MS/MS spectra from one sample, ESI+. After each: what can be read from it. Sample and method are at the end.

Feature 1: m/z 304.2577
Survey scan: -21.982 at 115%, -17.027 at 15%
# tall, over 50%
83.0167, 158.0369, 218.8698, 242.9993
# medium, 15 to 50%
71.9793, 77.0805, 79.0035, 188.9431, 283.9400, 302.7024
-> Not annotated. Observed at 1352 s. Energy setting: 20.

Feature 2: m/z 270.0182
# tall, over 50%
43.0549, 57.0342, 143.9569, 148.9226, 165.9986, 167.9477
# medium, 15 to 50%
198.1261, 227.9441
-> Unknown. Observed at 1356 s. Energy setting: 20.

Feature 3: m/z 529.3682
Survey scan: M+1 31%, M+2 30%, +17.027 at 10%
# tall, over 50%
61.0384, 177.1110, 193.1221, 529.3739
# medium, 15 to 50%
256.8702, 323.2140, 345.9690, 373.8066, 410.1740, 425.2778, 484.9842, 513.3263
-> No confident match or formula. Observed at 1358 s. Energy setting: 20.

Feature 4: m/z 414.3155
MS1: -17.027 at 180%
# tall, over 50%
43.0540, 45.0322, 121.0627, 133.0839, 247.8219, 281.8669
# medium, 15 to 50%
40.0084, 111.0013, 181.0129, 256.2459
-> Unassigned. Observed at 1360 s. Energy setting: 20.

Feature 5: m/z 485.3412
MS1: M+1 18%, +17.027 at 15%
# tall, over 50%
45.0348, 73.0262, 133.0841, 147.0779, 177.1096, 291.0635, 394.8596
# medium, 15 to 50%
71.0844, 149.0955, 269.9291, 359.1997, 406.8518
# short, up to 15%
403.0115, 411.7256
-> No confident match or formula. Observed at 1364 s. Energy setting: 20.

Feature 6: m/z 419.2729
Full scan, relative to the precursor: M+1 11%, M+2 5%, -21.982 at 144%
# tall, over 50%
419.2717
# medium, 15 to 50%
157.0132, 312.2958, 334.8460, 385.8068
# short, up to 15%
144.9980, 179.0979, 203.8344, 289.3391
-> No annotation. Observed at 1369 s. Energy setting: 20.

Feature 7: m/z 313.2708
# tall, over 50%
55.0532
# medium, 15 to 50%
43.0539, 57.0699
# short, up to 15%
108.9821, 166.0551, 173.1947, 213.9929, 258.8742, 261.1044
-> The ion is C19H37O3+. Observed at 1371 s. Energy setting: 20.
Fragment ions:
  m/z 57.0699 C4H9+
  m/z 55.0532 C4H7+
  m/z 43.0539 C3H7+

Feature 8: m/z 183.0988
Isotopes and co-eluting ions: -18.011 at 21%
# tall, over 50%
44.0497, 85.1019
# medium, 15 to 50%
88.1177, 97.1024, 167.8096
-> No confident match or formula. Observed at 1377 s. Energy setting: 20.

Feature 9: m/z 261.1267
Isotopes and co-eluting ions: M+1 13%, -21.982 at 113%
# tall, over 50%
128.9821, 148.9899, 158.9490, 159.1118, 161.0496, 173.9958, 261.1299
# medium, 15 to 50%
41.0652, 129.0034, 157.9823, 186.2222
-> No confident match or formula. Observed at 1378 s. Energy setting: 20.

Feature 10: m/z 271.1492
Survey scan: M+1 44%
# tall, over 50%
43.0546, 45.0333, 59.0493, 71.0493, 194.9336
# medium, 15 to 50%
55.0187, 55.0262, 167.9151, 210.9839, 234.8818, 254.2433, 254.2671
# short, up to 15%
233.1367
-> Unknown. Observed at 1381 s. Energy setting: 20.

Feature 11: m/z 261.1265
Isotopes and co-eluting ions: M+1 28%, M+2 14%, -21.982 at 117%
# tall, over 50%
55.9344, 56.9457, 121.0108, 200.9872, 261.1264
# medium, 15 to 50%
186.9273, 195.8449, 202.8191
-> Not annotated. Observed at 1381 s. Energy setting: 20.

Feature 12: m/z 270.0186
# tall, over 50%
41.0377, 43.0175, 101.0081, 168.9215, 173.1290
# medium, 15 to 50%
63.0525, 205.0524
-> Unknown. Observed at 1382 s. Energy setting: 20.

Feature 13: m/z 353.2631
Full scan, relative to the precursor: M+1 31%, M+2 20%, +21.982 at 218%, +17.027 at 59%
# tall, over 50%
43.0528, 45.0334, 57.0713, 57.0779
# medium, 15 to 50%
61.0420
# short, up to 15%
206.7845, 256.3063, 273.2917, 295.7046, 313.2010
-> No annotation. Observed at 1385 s. Energy setting: 20.

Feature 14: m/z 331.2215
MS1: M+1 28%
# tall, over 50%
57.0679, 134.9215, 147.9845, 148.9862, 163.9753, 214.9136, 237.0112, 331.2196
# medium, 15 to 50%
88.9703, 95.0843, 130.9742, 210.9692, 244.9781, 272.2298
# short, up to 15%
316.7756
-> Unassigned. Observed at 1386 s. Energy setting: 20.

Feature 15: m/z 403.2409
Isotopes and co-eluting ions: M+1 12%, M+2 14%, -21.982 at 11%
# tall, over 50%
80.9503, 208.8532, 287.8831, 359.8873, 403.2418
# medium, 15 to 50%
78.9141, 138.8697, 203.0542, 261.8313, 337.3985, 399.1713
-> Unknown. Observed at 1391 s. Energy setting: 20.

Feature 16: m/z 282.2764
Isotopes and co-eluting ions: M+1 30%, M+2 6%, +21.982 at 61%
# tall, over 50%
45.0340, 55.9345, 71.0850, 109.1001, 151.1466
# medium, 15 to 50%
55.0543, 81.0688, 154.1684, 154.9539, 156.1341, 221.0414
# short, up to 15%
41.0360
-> The ion is C18H36NO+. Observed at 1392 s. Energy setting: 20.
Fragment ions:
  m/z 151.1466 C11H19+
  m/z 109.1001 C8H13+
  m/z 81.0688 C6H9+
  m/z 71.0850 C5H11+
  m/z 55.0543 C4H7+
  m/z 45.0340 C2H5O+

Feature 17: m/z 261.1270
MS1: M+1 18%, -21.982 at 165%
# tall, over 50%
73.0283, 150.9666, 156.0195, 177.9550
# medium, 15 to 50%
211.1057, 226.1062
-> Unknown. Observed at 1396 s. Energy setting: 20.

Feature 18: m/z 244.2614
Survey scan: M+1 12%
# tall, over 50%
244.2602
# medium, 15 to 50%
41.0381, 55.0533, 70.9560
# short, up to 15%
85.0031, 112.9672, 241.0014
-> Not annotated. Observed at 1398 s. Energy setting: 20.

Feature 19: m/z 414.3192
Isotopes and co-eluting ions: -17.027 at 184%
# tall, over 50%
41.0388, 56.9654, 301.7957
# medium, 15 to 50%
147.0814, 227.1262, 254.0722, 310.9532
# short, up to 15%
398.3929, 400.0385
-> Unassigned. Observed at 1402 s. Energy setting: 20.

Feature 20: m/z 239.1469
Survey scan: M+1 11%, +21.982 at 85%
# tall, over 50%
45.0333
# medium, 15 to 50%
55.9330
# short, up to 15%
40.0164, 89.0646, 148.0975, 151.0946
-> Ion C10H23O6+, likely [M+H]+ of C10H22O6; structure open. Observed at 1403 s. Energy setting: 20.
Fragment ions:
  m/z 151.0946 C6H15O4+
  m/z 45.0333 C2H5O+
Structure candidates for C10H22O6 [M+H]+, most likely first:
  pentaethylene glycol, OCCOCCOCCOCCOCCO 0.30
  not listed 0.70

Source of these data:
Organism or sample type: Homo sapiens
Mass spectrometer: Bruker TIMS tof MS
Extract: FASP residue (concentrate)
Material: urine
Run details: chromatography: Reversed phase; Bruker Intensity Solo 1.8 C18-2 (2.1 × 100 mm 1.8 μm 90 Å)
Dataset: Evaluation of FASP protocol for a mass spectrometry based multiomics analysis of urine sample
